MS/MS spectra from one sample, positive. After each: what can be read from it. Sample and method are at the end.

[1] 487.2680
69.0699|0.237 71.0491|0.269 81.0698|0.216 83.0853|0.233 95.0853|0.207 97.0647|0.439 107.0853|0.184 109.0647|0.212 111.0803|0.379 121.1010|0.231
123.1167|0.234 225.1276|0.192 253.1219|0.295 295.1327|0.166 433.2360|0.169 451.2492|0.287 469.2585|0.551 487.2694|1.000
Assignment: Composition C28H39O7+; not identified further. Estimated probability 0.96. RT = 242 s.
Peak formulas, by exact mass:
- m/z 69.0699 C5H9+
- m/z 71.0491 C4H7O+
- m/z 81.0698 C6H9+
- m/z 83.0853 C6H11+
- m/z 95.0853 C7H11+
- m/z 97.0647 C6H9O+
- m/z 107.0853 C8H11+
- m/z 109.0647 C7H9O+
- m/z 111.0803 C7H11O+
- m/z 225.1276 C16H17O+
- m/z 253.1219 C17H17O2+
- m/z 295.1327 C19H19O3+
- m/z 433.2360 C28H33O4+ loss of 3 H2O
- m/z 469.2585 C28H37O6+ loss of H2O
- m/z 487.2694 precursor

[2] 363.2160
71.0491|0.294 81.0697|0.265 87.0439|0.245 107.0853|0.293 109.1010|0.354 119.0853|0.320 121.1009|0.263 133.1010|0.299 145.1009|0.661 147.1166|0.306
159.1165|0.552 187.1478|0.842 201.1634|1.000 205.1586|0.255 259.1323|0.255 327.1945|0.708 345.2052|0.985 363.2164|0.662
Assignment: Composition C21H31O5+; not identified further. Estimated probability 1.00. RT = 241 s.
Peak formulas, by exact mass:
- m/z 71.0491 C4H7O+
- m/z 81.0697 C6H9+
- m/z 87.0439 C4H7O2+
- m/z 107.0853 C8H11+
- m/z 109.1010 C8H13+
- m/z 119.0853 C9H11+
- m/z 145.1009 C11H13+
- m/z 147.1166 C11H15+
- m/z 159.1165 C12H15+
- m/z 187.1478 C14H19+
- m/z 201.1634 C15H21+
- m/z 205.1586 C14H21O+
- m/z 259.1323 C16H19O3+
- m/z 327.1945 C21H27O3+ loss of 2 H2O
- m/z 345.2052 C21H29O4+ loss of H2O
- m/z 363.2164 precursor

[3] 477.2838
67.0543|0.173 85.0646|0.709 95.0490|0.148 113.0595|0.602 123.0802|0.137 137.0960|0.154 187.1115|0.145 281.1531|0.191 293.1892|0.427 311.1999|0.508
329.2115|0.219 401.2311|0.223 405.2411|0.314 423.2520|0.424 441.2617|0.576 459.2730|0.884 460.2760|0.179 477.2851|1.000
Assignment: Composition C27H41O7+; not identified further. Estimated probability 0.99. RT = 241 s.
Peak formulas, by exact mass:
- m/z 67.0543 C5H7+
- m/z 85.0646 C5H9O+
- m/z 95.0490 C6H7O+
- m/z 113.0595 C6H9O2+
- m/z 123.0802 C8H11O+
- m/z 137.0960 C9H13O+
- m/z 187.1115 C13H15O+
- m/z 311.1999 C21H27O2+
- m/z 329.2115 C21H29O3+
- m/z 401.2311 C24H33O5+ loss of C3H8O2
- m/z 405.2411 C27H33O3+ loss of H8O4
- m/z 423.2520 C27H35O4+ loss of 3 H2O
- m/z 441.2617 C27H37O5+ loss of 2 H2O
- m/z 459.2730 C27H39O6+ loss of H2O
- m/z 477.2851 precursor

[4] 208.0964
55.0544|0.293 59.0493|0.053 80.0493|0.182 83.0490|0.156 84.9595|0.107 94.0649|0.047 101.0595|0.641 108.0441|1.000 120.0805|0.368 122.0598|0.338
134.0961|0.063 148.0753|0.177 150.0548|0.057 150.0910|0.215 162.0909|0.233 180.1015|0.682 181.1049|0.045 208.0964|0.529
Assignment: Composition C11H14NO3+; not identified further. Estimated probability 0.99. RT = 234 s.
Candidates, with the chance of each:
- 5-[2-formyl-5-(hydroxymethyl)pyrrol-1-yl]pentanoic acid, O=Cc1ccc(CO)n1CCCCC(=O)O as [M+H-H2O]+ (in silico): 6%
- CC(C)C1C(=O)OCc2ccc(C=O)n21 as [M+H]+: 6%
- CC(CC(=O)O)Cn1c(C=O)ccc1CO as [M+H-H2O]+ (in silico): 3%
- other: 85%
Peak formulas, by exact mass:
- m/z 55.0544 C4H7+
- m/z 59.0493 C3H7O+
- m/z 80.0493 C5H6N+
- m/z 83.0490 C5H7O+
- m/z 94.0649 C6H8N+
- m/z 101.0595 C5H9O2+
- m/z 108.0441 C6H6NO+
- m/z 120.0805 C8H10N+ loss of C3H4O3
- m/z 122.0598 C7H8NO+ loss of C4H6O2
- m/z 134.0961 C9H12N+ loss of C2H2O3
- m/z 148.0753 C9H10NO+ loss of C2H4O2
- m/z 150.0548 C8H8NO2+ loss of C3H6O
- m/z 150.0910 C9H12NO+ loss of C2H2O2
- m/z 162.0909 C10H12NO+ loss of CH2O2
- m/z 180.1015 C10H14NO2+ loss of CO
- m/z 208.0964 precursor

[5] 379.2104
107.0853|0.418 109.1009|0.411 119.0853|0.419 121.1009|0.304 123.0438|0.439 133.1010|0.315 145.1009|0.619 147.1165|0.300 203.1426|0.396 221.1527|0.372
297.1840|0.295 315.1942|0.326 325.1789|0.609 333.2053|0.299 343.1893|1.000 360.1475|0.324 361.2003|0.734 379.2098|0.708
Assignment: C21H31O6+; most likely C21H30O6 as [M+H]+. No structure assigned. Estimated probability 0.82. RT = 238 s.
Peak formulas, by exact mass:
- m/z 107.0853 C8H11+
- m/z 109.1009 C8H13+
- m/z 119.0853 C9H11+
- m/z 123.0438 C7H7O2+
- m/z 145.1009 C11H13+
- m/z 147.1165 C11H15+
- m/z 203.1426 C14H19O+
- m/z 221.1527 C14H21O2+
- m/z 297.1840 C20H25O2+ loss of CH6O4
- m/z 315.1942 C20H27O3+ loss of CH2O2 + H2O
- m/z 325.1789 C21H25O3+ loss of 3 H2O
- m/z 333.2053 C20H29O4+ loss of CH2O2
- m/z 343.1893 C21H27O4+ loss of 2 H2O
- m/z 361.2003 C21H29O5+ loss of H2O
- m/z 379.2098 precursor

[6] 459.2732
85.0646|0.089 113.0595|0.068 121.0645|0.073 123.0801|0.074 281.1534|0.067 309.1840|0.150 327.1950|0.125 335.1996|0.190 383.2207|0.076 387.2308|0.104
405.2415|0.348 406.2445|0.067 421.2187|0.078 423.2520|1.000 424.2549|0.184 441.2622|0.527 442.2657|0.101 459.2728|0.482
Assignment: Composition C27H39O6+; not identified further. Class: Steroids and steroid derivatives. Estimated probability 0.99. RT = 234 s.
Peak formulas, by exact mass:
- m/z 85.0646 C5H9O+
- m/z 113.0595 C6H9O2+
- m/z 121.0645 C8H9O+
- m/z 123.0801 C8H11O+
- m/z 281.1534 C19H21O2+
- m/z 309.1840 C21H25O2+
- m/z 327.1950 C21H27O3+
- m/z 383.2207 C24H31O4+ loss of C3H8O2
- m/z 387.2308 C27H31O2+ loss of H8O4
- m/z 405.2415 C27H33O3+ loss of 3 H2O
- m/z 423.2520 C27H35O4+ loss of 2 H2O
- m/z 441.2622 C27H37O5+ loss of H2O
- m/z 459.2728 precursor

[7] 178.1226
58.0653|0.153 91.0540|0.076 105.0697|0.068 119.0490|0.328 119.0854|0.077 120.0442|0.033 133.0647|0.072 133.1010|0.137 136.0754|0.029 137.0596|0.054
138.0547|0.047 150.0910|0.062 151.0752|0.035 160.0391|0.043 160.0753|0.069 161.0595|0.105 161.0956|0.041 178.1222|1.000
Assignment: Composition C11H16NO+; not identified further. Estimated probability 0.96. RT = 228 s.
Candidates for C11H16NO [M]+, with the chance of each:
- (2-formylphenyl)methyl-trimethylazanium, C[N+](C)(C)Cc1ccccc1C=O: 13%
- trimethyl(phenacyl)azanium, C[N+](C)(C)CC(=O)c1ccccc1: 4%
- (3-formylphenyl)methyl-trimethylazanium, C[N+](C)(C)Cc1cccc(C=O)c1: 3%
- other: 80%
Peak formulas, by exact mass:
- m/z 58.0653 C3H8N+
- m/z 91.0540 C7H7+ loss of C4H9NO
- m/z 105.0697 C8H9+ loss of C3H7NO
- m/z 119.0490 C8H7O+ loss of C3H9N
- m/z 119.0854 C9H11+ loss of C2H5NO
- m/z 120.0442 C7H6NO+ loss of C4H10
- m/z 133.0647 C9H9O+ loss of C2H7N
- m/z 136.0754 C8H10NO+ loss of C3H6
- m/z 150.0910 C9H12NO+ loss of C2H4
- m/z 161.0956 C11H13O+ loss of NH3
- m/z 178.1222 precursor

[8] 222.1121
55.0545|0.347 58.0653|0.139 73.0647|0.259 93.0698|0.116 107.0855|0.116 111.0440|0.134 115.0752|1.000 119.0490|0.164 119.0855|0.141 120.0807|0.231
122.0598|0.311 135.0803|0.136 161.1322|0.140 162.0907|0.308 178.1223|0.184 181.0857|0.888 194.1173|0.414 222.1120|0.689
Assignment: Composition C12H16NO3+; not identified further. Estimated probability 0.97. RT = 225 s.
Peak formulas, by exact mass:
- m/z 55.0545 C4H7+
- m/z 58.0653 C3H8N+
- m/z 73.0647 C4H9O+
- m/z 93.0698 C7H9+
- m/z 107.0855 C8H11+
- m/z 111.0440 C6H7O2+
- m/z 115.0752 C6H11O2+
- m/z 119.0490 C8H7O+
- m/z 119.0855 C9H11+
- m/z 120.0807 C8H10N+
- m/z 122.0598 C7H8NO+
- m/z 135.0803 C9H11O+ loss of C3H5NO2
- m/z 162.0907 C10H12NO+ loss of C2H4O2
- m/z 178.1223 C11H16NO+ loss of CO2
- m/z 181.0857 C10H13O3+ loss of C2H3N
- m/z 194.1173 C11H16NO2+ loss of CO
- m/z 222.1120 precursor

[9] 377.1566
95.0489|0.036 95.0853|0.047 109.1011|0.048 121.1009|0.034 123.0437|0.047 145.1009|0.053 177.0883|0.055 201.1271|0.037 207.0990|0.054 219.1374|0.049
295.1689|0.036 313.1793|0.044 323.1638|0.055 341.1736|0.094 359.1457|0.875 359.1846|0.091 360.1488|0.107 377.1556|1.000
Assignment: C18H26NaO7+; most likely C18H26O7 as [M+Na]+. No structure assigned. Estimated probability 0.97. RT = 235 s.
Peak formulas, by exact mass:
- m/z 95.0489 C6H7O+
- m/z 95.0853 C7H11+
- m/z 109.1011 C8H13+
- m/z 123.0437 C7H7O2+
- m/z 145.1009 C11H13+
- m/z 177.0883 C9H14NaO2+
- m/z 201.1271 C14H17O+
- m/z 207.0990 C10H16NaO3+
- m/z 219.1374 C14H19O2+
- m/z 359.1457 C18H24NaO6+ loss of H2O
- m/z 377.1556 precursor

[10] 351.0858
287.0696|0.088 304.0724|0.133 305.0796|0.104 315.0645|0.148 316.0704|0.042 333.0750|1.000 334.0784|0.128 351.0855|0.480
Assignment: Composition C20H15O6+; not identified further. Estimated probability 1.00. RT = 224 s.
Peak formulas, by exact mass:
- m/z 287.0696 C19H11O3+ loss of CH2O2 + H2O
- m/z 304.0724 C19H12O4+•
- m/z 305.0796 C19H13O4+ loss of CH2O2
- m/z 315.0645 C20H11O4+ loss of 2 H2O
- m/z 333.0750 C20H13O5+ loss of H2O
- m/z 351.0855 precursor

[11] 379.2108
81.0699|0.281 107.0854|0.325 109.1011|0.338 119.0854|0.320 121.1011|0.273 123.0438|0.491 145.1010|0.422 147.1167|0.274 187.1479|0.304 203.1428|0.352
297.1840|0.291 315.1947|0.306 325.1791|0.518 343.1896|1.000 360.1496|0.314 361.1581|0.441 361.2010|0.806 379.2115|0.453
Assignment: Composition C21H31O6+; not identified further. Estimated probability 1.00. RT = 225 s.
Peak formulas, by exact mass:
- m/z 81.0699 C6H9+
- m/z 107.0854 C8H11+
- m/z 109.1011 C8H13+
- m/z 119.0854 C9H11+
- m/z 123.0438 C7H7O2+
- m/z 145.1010 C11H13+
- m/z 147.1167 C11H15+
- m/z 187.1479 C14H19+
- m/z 203.1428 C14H19O+
- m/z 297.1840 C20H25O2+ loss of CH6O4
- m/z 315.1947 C20H27O3+ loss of CH2O2 + H2O
- m/z 325.1791 C21H25O3+ loss of 3 H2O
- m/z 343.1896 C21H27O4+ loss of 2 H2O
- m/z 361.2010 C21H29O5+ loss of H2O
- m/z 379.2115 precursor

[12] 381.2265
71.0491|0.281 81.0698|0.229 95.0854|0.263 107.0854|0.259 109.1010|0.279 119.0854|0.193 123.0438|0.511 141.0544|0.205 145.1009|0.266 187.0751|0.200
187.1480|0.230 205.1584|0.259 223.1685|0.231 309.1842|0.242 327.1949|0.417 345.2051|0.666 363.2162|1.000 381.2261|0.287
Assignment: Composition C21H33O6+; not identified further. Estimated probability 0.99. RT = 236 s.
Peak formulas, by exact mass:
- m/z 71.0491 C4H7O+
- m/z 81.0698 C6H9+
- m/z 95.0854 C7H11+
- m/z 107.0854 C8H11+
- m/z 109.1010 C8H13+
- m/z 119.0854 C9H11+
- m/z 123.0438 C7H7O2+
- m/z 141.0544 C7H9O3+
- m/z 145.1009 C11H13+
- m/z 187.0751 C12H11O2+
- m/z 187.1480 C14H19+
- m/z 205.1584 C14H21O+
- m/z 223.1685 C14H23O2+
- m/z 309.1842 C21H25O2+ loss of H8O4
- m/z 327.1949 C21H27O3+ loss of 3 H2O
- m/z 345.2051 C21H29O4+ loss of 2 H2O
- m/z 363.2162 C21H31O5+ loss of H2O
- m/z 381.2261 precursor

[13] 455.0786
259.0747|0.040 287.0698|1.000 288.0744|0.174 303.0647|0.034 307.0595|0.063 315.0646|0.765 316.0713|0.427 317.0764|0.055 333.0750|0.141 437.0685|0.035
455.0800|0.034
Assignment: No confident match or formula. RT = 221 s

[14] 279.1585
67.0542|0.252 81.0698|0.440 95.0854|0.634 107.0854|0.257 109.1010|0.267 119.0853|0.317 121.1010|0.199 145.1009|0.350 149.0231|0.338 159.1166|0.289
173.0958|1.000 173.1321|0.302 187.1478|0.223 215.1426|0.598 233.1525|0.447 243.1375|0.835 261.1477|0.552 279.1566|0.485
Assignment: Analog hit: parthenolide | C=C1C(=O)OC2C1CCC(C)=CCCC1(C)OC21 | [M+H]+ | delta +30.0106 | +CH2O. (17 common, 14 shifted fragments) So [M+H]+ of C16H22O4. The link is tentative. RT = 236 s.
Peak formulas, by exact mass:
- m/z 67.0542 C5H7+
- m/z 81.0698 C6H9+
- m/z 95.0854 C7H11+
- m/z 107.0854 C8H11+
- m/z 109.1010 C8H13+
- m/z 119.0853 C9H11+
- m/z 145.1009 C11H13+
- m/z 159.1166 C12H15+
- m/z 173.0958 C12H13O+
- m/z 187.1478 C14H19+ loss of C2H4O4
- m/z 215.1426 C15H19O+ loss of CH2O2 + H2O
- m/z 233.1525 C15H21O2+ loss of CH2O2
- m/z 243.1375 C16H19O2+ loss of 2 H2O
- m/z 261.1477 C16H21O3+ loss of H2O
- m/z 279.1566 precursor

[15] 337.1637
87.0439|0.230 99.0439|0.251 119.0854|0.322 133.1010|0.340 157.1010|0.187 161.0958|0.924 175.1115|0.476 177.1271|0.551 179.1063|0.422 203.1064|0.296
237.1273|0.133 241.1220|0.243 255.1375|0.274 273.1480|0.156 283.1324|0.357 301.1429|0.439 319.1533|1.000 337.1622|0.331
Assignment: Composition C18H25O6+; not identified further. Estimated probability 0.99. RT = 222 s.
Peak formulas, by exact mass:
- m/z 87.0439 C4H7O2+
- m/z 99.0439 C5H7O2+
- m/z 119.0854 C9H11+
- m/z 157.1010 C12H13+
- m/z 161.0958 C11H13O+
- m/z 175.1115 C12H15O+
- m/z 177.1271 C12H17O+
- m/z 179.1063 C11H15O2+
- m/z 203.1064 C13H15O2+
- m/z 237.1273 C17H17O+
- m/z 241.1220 C16H17O2+ loss of C2H8O4
- m/z 255.1375 C17H19O2+ loss of CH6O4
- m/z 273.1480 C17H21O3+ loss of CH2O2 + H2O
- m/z 283.1324 C18H19O3+ loss of 3 H2O
- m/z 301.1429 C18H21O4+ loss of 2 H2O
- m/z 319.1533 C18H23O5+ loss of H2O
- m/z 337.1622 precursor

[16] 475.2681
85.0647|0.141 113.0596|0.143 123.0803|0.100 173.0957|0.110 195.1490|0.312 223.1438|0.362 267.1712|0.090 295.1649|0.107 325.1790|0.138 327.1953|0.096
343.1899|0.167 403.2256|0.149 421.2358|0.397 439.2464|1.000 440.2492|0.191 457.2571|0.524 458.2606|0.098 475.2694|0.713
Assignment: Composition C27H39O7+; not identified further. Estimated probability 0.99. RT = 230 s.
Peak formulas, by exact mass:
- m/z 85.0647 C5H9O+
- m/z 113.0596 C6H9O2+
- m/z 123.0803 C8H11O+
- m/z 173.0957 C12H13O+
- m/z 325.1790 C21H25O3+
- m/z 327.1953 C21H27O3+
- m/z 343.1899 C21H27O4+
- m/z 403.2256 C27H31O3+ loss of H8O4
- m/z 421.2358 C27H33O4+ loss of 3 H2O
- m/z 439.2464 C27H35O5+ loss of 2 H2O
- m/z 457.2571 C27H37O6+ loss of H2O
- m/z 475.2694 precursor

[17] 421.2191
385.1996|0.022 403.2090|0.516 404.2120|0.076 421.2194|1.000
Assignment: C21H34NaO7+; most likely C21H34O7 as [M+Na]+. No structure assigned. Estimated probability 0.96. RT = 229 s.
Peak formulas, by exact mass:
- m/z 403.2090 C21H32NaO6+ loss of H2O
- m/z 421.2194 precursor

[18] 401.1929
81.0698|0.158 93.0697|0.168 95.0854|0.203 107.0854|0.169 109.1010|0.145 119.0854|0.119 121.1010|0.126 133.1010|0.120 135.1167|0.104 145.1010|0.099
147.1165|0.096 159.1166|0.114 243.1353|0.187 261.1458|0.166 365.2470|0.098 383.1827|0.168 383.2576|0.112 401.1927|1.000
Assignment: C21H30NaO6+; most likely C21H30O6 as [M+Na]+. No structure assigned. Estimated probability 0.99. RT = 242 s.
Peak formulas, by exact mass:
- m/z 81.0698 C6H9+
- m/z 93.0697 C7H9+
- m/z 95.0854 C7H11+
- m/z 107.0854 C8H11+
- m/z 109.1010 C8H13+
- m/z 119.0854 C9H11+
- m/z 135.1167 C10H15+
- m/z 145.1010 C11H13+
- m/z 147.1165 C11H15+
- m/z 159.1166 C12H15+
- m/z 243.1353 C14H20NaO2+
- m/z 261.1458 C14H22NaO3+
- m/z 383.1827 C21H28NaO5+ loss of H2O
- m/z 401.1927 precursor

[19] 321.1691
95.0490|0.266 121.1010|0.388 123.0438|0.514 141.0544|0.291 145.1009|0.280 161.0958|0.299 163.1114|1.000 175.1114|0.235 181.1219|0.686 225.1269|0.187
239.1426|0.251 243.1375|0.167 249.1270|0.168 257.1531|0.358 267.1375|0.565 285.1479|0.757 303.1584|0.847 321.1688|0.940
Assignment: Composition C18H25O5+; not identified further. Estimated probability 1.00. RT = 230 s.
Peak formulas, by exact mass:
- m/z 95.0490 C6H7O+
- m/z 123.0438 C7H7O2+
- m/z 141.0544 C7H9O3+
- m/z 145.1009 C11H13+
- m/z 161.0958 C11H13O+
- m/z 163.1114 C11H15O+
- m/z 175.1114 C12H15O+
- m/z 181.1219 C11H17O2+
- m/z 225.1269 C16H17O+ loss of C2H8O4
- m/z 239.1426 C17H19O+ loss of CH6O4
- m/z 243.1375 C16H19O2+ loss of C2H6O3
- m/z 249.1270 C18H17O+ loss of H8O4
- m/z 257.1531 C17H21O2+ loss of CH2O2 + H2O
- m/z 267.1375 C18H19O2+ loss of 3 H2O
- m/z 285.1479 C18H21O3+ loss of 2 H2O
- m/z 303.1584 C18H23O4+ loss of H2O
- m/z 321.1688 precursor

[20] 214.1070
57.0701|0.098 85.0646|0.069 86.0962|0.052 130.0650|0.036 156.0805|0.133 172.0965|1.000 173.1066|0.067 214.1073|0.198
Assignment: Composition C10H16NO4+; not identified further. Estimated probability 1.00. RT = 236 s.
Peak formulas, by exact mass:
- m/z 57.0701 C4H9+
- m/z 85.0646 C5H9O+
- m/z 86.0962 C5H12N+
- m/z 172.0965 C8H14NO3+ loss of C2H2O
- m/z 214.1073 precursor

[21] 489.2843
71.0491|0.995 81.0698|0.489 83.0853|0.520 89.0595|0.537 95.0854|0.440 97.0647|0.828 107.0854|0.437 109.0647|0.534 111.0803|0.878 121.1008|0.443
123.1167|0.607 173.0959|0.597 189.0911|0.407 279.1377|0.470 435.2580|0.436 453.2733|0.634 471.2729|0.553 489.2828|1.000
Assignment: Composition C28H41O7+; not identified further. Class: Steroids and steroid derivatives. Estimated probability 0.95. RT = 226 s.
Peak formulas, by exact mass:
- m/z 71.0491 C4H7O+
- m/z 81.0698 C6H9+
- m/z 83.0853 C6H11+
- m/z 95.0854 C7H11+
- m/z 97.0647 C6H9O+
- m/z 107.0854 C8H11+
- m/z 109.0647 C7H9O+
- m/z 111.0803 C7H11O+
- m/z 173.0959 C12H13O+
- m/z 189.0911 C12H13O2+
- m/z 471.2729 C28H39O6+ loss of H2O
- m/z 489.2828 precursor

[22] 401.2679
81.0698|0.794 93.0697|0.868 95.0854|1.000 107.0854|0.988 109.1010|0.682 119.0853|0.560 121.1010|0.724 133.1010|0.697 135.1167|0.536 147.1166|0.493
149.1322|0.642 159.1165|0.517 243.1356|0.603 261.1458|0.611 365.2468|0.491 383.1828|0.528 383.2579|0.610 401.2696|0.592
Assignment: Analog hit: terpestacin | CC1=CCC2(C)C(=O)C(=O)C(=C(C)CO)C2CCC(C)C(O)CCC(C)=CCC1 | [M+H]+ | delta -2.0157 | -H2. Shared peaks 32, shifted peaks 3. Ion C25H37O4+, neutral C25H36O4. Probably two fewer hydrogens (one more ring or double bond); the site is not known. The link is tentative. RT = 242 s.
Peak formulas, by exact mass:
- m/z 81.0698 C6H9+
- m/z 93.0697 C7H9+
- m/z 95.0854 C7H11+
- m/z 107.0854 C8H11+
- m/z 109.1010 C8H13+
- m/z 119.0853 C9H11+
- m/z 135.1167 C10H15+
- m/z 147.1166 C11H15+
- m/z 149.1322 C11H17+
- m/z 159.1165 C12H15+
- m/z 365.2468 C25H33O2+ loss of 2 H2O
- m/z 383.2579 C25H35O3+ loss of H2O
- m/z 401.2696 precursor

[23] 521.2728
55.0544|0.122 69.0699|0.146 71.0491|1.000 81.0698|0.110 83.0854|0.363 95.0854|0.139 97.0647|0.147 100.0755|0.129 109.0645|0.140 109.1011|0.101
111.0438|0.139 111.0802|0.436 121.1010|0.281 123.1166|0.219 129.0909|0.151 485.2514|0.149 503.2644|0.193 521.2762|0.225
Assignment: The ion is best explained as C28H41O9+. RT = 238 s.
Peak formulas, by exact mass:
- m/z 55.0544 C4H7+
- m/z 69.0699 C5H9+
- m/z 71.0491 C4H7O+
- m/z 81.0698 C6H9+
- m/z 83.0854 C6H11+
- m/z 95.0854 C7H11+
- m/z 97.0647 C6H9O+
- m/z 109.0645 C7H9O+
- m/z 109.1011 C8H13+
- m/z 111.0438 C6H7O2+
- m/z 111.0802 C7H11O+
- m/z 129.0909 C7H13O2+
- m/z 485.2514 C28H37O7+ loss of 2 H2O
- m/z 503.2644 C28H39O8+ loss of H2O
- m/z 521.2762 precursor

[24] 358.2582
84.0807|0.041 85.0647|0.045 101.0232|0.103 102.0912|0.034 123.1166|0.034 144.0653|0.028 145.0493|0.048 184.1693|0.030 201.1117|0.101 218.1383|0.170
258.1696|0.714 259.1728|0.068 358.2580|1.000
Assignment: C19H36NO5+; most likely C19H35NO5 as [M+H]+. No structure assigned. Estimated probability 0.99. RT = 223 s.
Candidates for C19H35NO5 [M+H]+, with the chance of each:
- CCCCOC(=O)CCC(=O)OCCN1C(C)(C)CC(O)CC1(C)C (in silico): 20%
- CC(C)COC(=O)CCC(=O)OCCN1C(C)(C)CC(O)CC1(C)C (in silico): 3%
- other: 77%
Peak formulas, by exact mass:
- m/z 84.0807 C5H10N+
- m/z 85.0647 C5H9O+
- m/z 101.0232 C4H5O3+
- m/z 102.0912 C5H12NO+
- m/z 145.0493 C6H9O4+
- m/z 184.1693 C11H22NO+
- m/z 201.1117 C10H17O4+
- m/z 218.1383 C10H20NO4+
- m/z 258.1696 C13H24NO4+
- m/z 358.2580 precursor

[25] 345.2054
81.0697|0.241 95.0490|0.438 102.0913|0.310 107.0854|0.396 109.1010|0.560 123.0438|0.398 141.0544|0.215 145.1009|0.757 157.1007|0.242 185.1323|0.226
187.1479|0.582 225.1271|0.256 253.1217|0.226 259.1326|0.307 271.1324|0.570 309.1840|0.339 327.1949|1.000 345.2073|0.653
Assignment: Composition C21H29O4+; not identified further. Estimated probability 1.00. RT = 220 s.
Peak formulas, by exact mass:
- m/z 81.0697 C6H9+
- m/z 95.0490 C6H7O+
- m/z 107.0854 C8H11+
- m/z 109.1010 C8H13+
- m/z 123.0438 C7H7O2+
- m/z 141.0544 C7H9O3+
- m/z 145.1009 C11H13+
- m/z 157.1007 C12H13+
- m/z 185.1323 C14H17+
- m/z 187.1479 C14H19+
- m/z 225.1271 C16H17O+
- m/z 259.1326 C16H19O3+ loss of C5H10O
- m/z 271.1324 C17H19O3+ loss of C4H10O
- m/z 309.1840 C21H25O2+ loss of 2 H2O
- m/z 327.1949 C21H27O3+ loss of H2O
- m/z 345.2073 precursor

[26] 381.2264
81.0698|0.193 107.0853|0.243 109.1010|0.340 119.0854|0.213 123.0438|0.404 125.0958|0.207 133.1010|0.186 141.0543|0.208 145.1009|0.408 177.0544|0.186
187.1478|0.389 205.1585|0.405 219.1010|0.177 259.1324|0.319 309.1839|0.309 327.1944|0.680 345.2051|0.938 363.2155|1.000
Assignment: Composition C21H33O6+; not identified further. Estimated probability 0.99. RT = 219 s.
Peak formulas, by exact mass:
- m/z 81.0698 C6H9+
- m/z 107.0853 C8H11+
- m/z 109.1010 C8H13+
- m/z 119.0854 C9H11+
- m/z 123.0438 C7H7O2+
- m/z 125.0958 C8H13O+
- m/z 141.0543 C7H9O3+
- m/z 145.1009 C11H13+
- m/z 177.0544 C10H9O3+
- m/z 187.1478 C14H19+
- m/z 205.1585 C14H21O+
- m/z 219.1010 C13H15O3+
- m/z 309.1839 C21H25O2+ loss of H8O4
- m/z 327.1944 C21H27O3+ loss of 3 H2O
- m/z 345.2051 C21H29O4+ loss of 2 H2O
- m/z 363.2155 C21H31O5+ loss of H2O

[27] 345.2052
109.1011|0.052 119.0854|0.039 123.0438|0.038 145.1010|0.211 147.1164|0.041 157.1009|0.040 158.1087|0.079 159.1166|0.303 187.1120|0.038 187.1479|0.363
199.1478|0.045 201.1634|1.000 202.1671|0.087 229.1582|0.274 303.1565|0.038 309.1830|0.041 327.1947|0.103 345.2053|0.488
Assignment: Composition C21H29O4+; not identified further. Estimated probability 1.00. RT = 239 s.
Peak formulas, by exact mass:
- m/z 109.1011 C8H13+
- m/z 145.1010 C11H13+
- m/z 147.1164 C11H15+
- m/z 157.1009 C12H13+
- m/z 159.1166 C12H15+
- m/z 187.1479 C14H19+
- m/z 199.1478 C15H19+
- m/z 201.1634 C15H21+
- m/z 229.1582 C16H21O+
- m/z 327.1947 C21H27O3+ loss of H2O
- m/z 345.2053 precursor

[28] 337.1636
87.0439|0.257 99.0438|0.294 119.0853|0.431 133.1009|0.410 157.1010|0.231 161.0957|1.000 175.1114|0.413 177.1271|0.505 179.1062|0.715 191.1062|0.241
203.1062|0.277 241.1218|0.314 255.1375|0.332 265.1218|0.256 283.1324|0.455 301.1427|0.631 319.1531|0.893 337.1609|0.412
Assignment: C18H25O6+; most likely C18H24O6 as [M+H]+. No structure assigned. Estimated probability 0.74. RT = 233 s.
Candidates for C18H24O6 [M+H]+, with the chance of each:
- Dihydrotetrodecamycin, CC1OC(=O)C2=C1OC1C(O)C3(O)CCCCC3C(C)(C2=O)C1C: 5%
- CC(CCC(=O)O)C1=CCC2(C)OC3=C(CC12)C(=O)C(O)CC3O (in silico): 3%
- other: 92%
Peak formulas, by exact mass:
- m/z 87.0439 C4H7O2+
- m/z 99.0438 C5H7O2+
- m/z 119.0853 C9H11+
- m/z 157.1010 C12H13+
- m/z 161.0957 C11H13O+
- m/z 175.1114 C12H15O+
- m/z 177.1271 C12H17O+
- m/z 179.1062 C11H15O2+
- m/z 191.1062 C12H15O2+
- m/z 203.1062 C13H15O2+
- m/z 241.1218 C16H17O2+ loss of C2H8O4
- m/z 255.1375 C17H19O2+ loss of CH6O4
- m/z 265.1218 C18H17O2+ loss of H8O4
- m/z 283.1324 C18H19O3+ loss of 3 H2O
- m/z 301.1427 C18H21O4+ loss of 2 H2O
- m/z 319.1531 C18H23O5+ loss of H2O
- m/z 337.1609 precursor

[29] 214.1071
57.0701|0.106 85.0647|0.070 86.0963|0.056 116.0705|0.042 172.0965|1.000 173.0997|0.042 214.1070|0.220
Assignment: Composition C10H16NO4+; not identified further. Estimated probability 1.00. RT = 224 s.
Peak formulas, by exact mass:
- m/z 57.0701 C4H9+
- m/z 85.0647 C5H9O+
- m/z 86.0963 C5H12N+
- m/z 116.0705 C5H10NO2+ loss of C5H6O2
- m/z 172.0965 C8H14NO3+ loss of C2H2O
- m/z 214.1070 precursor

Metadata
Sample origin: Alternaria
Acquired on: Q Exactive
Material: fungal culture extract
Time: 3 weeks
Method: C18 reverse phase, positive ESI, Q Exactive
Extract: ethyl acetate
Data set: Chemical and Genetic Fungal Diversity
Keywords: LCMS, ALTERNARIA
